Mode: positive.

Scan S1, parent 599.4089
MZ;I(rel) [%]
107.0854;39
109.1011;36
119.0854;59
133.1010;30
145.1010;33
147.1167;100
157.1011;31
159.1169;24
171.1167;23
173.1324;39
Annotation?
Composition C40H55O4+; not identified further. Class: Prenol lipids. Confidence 0.99. RT 7.6 min.
Annotated peaks: 173.1324 C13H17+ | 171.1167 C13H15+ | 159.1169 C12H15+ | 157.1011 C12H13+ | 147.1167 C11H15+ | 145.1010 C11H13+ | 133.1010 C10H13+ | 119.0854 C9H11+ | 109.1011 C8H13+ | 107.0854 C8H11+

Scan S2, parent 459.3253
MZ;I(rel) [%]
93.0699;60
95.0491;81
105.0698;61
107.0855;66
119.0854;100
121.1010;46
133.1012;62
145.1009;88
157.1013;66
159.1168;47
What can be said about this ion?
Ion formula probably C32H43O2+. Confidence 0.75. RT 7.6 min.
Annotated peaks: 159.1168 C12H15+ | 157.1013 C12H13+ | 145.1009 C11H13+ | 133.1012 C10H13+ | 121.1010 C9H13+ | 119.0854 C9H11+ | 107.0855 C8H11+ | 105.0698 C8H9+ | 95.0491 C6H7O+ | 93.0699 C7H9+
Ranked candidates for C32H42O2 [M+H]+: CC(C=CC=C(C)C=CC=O)=CC=CC=C(C)C=CC=C(C)C=CC1=C(C)CC(O)CC1(C)C 0.18 | not listed 0.82

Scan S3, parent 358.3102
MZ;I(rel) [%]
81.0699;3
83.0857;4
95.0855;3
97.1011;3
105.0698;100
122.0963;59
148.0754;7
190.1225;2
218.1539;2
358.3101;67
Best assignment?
C24H40NO+; most likely C24H39NO as [M+H]+. No structure assigned. Confidence 0.96. RT 7.7 min.
Annotated peaks: 358.3101 C24H40NO+ precursor | 148.0754 C9H10NO+ | 122.0963 C8H12N+ | 105.0698 C8H9+

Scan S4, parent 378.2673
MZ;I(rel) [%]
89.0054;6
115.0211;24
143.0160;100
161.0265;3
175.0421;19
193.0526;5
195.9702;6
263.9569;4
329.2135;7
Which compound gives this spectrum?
Composition C19H40NO4S+; not identified further. Confidence 0.97. RT 7.9 min.
Annotated peaks: 329.2135 C18H33O3S+ (loss of CH7NO) | 193.0526 C7H13O4S+ | 175.0421 C7H11O3S+ | 143.0160 C6H7O2S+ | 115.0211 C5H7OS+ | 89.0054 C3H5OS+

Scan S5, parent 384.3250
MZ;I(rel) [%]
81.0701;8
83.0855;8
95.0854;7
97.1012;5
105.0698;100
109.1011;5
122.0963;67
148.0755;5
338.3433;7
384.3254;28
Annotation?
C26H42NO+; most likely C26H41NO as [M+H]+. No structure assigned. Class: Fatty Acyls. Confidence 0.75. RT 7.9 min.
Annotated peaks: 384.3254 C26H42NO+ precursor | 148.0755 C9H10NO+ | 122.0963 C8H12N+ | 109.1011 C8H13+ | 105.0698 C8H9+ | 97.1012 C7H13+ | 95.0854 C7H11+ | 83.0855 C6H11+ | 81.0701 C6H9+

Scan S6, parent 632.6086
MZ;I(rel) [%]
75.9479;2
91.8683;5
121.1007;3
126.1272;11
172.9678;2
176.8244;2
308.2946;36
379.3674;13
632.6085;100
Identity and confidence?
Composition C40H78N3O2+; not identified further. Confidence 0.95. RT 8.5 min.
Annotated peaks: 632.6085 C40H78N3O2+ precursor | 379.3674 C24H47N2O+ | 308.2946 C20H38NO+ | 126.1272 C8H16N+ | 121.1007 C9H13+

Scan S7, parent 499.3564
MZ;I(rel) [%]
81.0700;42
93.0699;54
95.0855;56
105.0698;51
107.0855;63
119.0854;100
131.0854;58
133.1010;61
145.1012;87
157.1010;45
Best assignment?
C35H47O2+ fits the precursor and fragments; [M+H]+ of C35H46O2. Structure not assigned. RT 8.5 min.
Annotated peaks: 157.1010 C12H13+ | 145.1012 C11H13+ | 133.1010 C10H13+ | 131.0854 C10H11+ | 119.0854 C9H11+ | 107.0855 C8H11+ | 105.0698 C8H9+ | 95.0855 C7H11+ | 93.0699 C7H9+ | 81.0700 C6H9+

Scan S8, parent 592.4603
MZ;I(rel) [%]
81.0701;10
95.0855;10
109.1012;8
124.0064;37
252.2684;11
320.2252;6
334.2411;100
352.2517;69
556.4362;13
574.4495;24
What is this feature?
C32H66NO6S+; most likely C32H65NO6S as [M+H]+. No structure assigned. Confidence 0.95. RT 9.0 min.
Annotated peaks: 574.4495 C32H64NO5S+ (loss of H2O) | 352.2517 C17H38NO4S+ | 334.2411 C17H36NO3S+ | 320.2252 C16H34NO3S+ | 252.2684 C17H34N+ | 124.0064 C2H6NO3S+ | 109.1012 C8H13+ | 95.0855 C7H11+ | 81.0701 C6H9+
Ranked candidates for C32H65NO6S [M+H]+: CC(C)CCCCCCCCCCCC(O)C(CS(=O)(=O)O)NC(=O)C(O)CCCCCCCCCCC(C)C 0.19 | CCCCCCCCCCCCCCC(O)C(CS(=O)(=O)O)NC(=O)C(O)CCCCCCCCCCCCC 0.03 | not listed 0.78

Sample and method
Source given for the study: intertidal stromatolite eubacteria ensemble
Instrument: Q Exactive
Preparation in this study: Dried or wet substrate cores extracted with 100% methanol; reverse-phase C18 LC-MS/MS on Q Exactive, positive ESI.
Time: day 2
Method: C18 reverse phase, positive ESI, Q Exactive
Material: stromatolite substrate core
Core depth: middle
Setting: Middle of pool
Extract: methanol (100%)
Title: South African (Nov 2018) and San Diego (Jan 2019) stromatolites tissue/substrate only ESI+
